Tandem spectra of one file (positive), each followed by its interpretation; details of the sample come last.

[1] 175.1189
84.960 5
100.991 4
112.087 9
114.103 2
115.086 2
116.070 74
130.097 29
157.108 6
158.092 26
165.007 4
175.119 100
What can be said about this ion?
Peaks explained: 130.097 C5H12N3O+, 116.070 C5H10NO2+. The ion is C6H15N4O2+. Class: Carboxylic acids and derivatives. (p = 1.00). Elutes at 0.3 min.

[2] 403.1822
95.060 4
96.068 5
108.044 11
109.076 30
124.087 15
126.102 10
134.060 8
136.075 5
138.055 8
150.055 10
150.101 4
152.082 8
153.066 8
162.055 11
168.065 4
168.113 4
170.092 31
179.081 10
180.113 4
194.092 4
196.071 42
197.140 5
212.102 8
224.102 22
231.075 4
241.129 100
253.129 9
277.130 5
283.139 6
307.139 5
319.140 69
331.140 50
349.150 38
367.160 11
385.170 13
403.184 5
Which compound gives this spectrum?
Fragment formulas: 349.150 C16H21N4O5+, 331.140 C16H19N4O4+, 241.129 C10H17N4O3+, 196.071 C8H10N3O3+, 170.092 C7H12N3O2+, 109.076 C6H9N2+. C16H27N4O8+; most likely C16H26N4O8 as [M+H]+. No structure assigned. (p = 0.97). Elutes at 0.4 min.
Candidates for C16H26N4O8 [M+H]+, with the chance of each: Cn1cncc1CC(NC(=O)CCNCC(=O)C(O)C(O)C(O)CO)C(=O)O (in silico): 0.23; something else: 0.77

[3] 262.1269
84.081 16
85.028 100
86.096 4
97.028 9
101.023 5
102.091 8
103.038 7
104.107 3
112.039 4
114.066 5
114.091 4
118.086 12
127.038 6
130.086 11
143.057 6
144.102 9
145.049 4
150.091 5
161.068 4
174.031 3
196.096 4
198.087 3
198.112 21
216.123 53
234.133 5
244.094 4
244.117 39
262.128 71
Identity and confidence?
Assigned ions: 244.117 C11H18NO5+, 216.123 C10H18NO4+, 85.028 C4H5O2+. acylcarnitine; CAR 4:1;O2; C11H19NO6; [M+H]+. Only the carbons, unsaturation and extra oxygens of the chain are known. Elutes at 0.4 min.

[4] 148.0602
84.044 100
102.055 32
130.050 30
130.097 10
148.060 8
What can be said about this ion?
Fragment formulas: 102.055 C4H8NO2+, 84.044 C4H6NO+. [M+H]+ of C5H9NO4: glutamic acid, NC(CCC(=O)O)C(=O)O. Class: Carboxylic acids and derivatives. (p = 0.92). Elutes at 0.4 min.
Candidates for C5H9NO4 [M+H]+, with the chance of each: glutamic acid, NC(CCC(=O)O)C(=O)O: 0.92; something else: 0.08

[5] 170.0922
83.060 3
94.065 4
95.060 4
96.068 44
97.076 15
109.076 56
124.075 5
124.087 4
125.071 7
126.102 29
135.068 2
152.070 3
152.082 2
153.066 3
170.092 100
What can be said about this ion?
Fragments: 126.102 C6H12N3+, 109.076 C6H9N2+. The ion is C7H12N3O2+. Class: Carboxylic acids and derivatives. May be an in-source fragment. (p = 1.00). Elutes at 0.5 min.

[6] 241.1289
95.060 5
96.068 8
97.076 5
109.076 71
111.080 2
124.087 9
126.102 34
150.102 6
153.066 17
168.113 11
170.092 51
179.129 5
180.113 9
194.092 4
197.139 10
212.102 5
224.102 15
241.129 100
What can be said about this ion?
Main product ions: 170.092 C7H12N3O2+, 153.066 C7H9N2O2+, 126.102 C6H12N3+, 109.076 C6H9N2+. Putatively Anserine (C10H16N4O3, [M+H]+): C(CN)C(=O)NC(Cc1cncn1C)C(=O)O. Elutes at 0.6 min.

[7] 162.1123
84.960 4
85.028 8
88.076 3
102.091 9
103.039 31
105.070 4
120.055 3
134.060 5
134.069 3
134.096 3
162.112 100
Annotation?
Assigned ions: 103.039 C4H7O3+, 102.091 C5H12NO+, 88.076 C4H10NO+, 85.028 C4H5O2+. The ion is C7H16NO3+. (p = 1.00). Elutes at 0.6 min.

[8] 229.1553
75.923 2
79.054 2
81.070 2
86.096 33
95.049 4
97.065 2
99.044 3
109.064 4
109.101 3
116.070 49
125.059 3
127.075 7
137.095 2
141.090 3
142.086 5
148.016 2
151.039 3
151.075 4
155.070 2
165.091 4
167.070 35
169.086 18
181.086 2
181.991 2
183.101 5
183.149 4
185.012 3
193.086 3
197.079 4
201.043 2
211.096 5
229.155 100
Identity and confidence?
Peaks explained: 169.086 C9H13O3+, 127.075 C7H11O2+, 116.070 C5H10NO2+, 86.096 C5H12N+. C11H21N2O3+; most likely C11H20N2O3 as [M+H]+. No structure assigned. Class: Carboxylic acids and derivatives. (p = 0.95). Elutes at 0.7 min.

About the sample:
Organism listed for the study: Homo sapiens
Instrument: Q Exactive
Setting: house
Extract: ethanol
Material: surface swab
Dataset: Homechem LCMS data
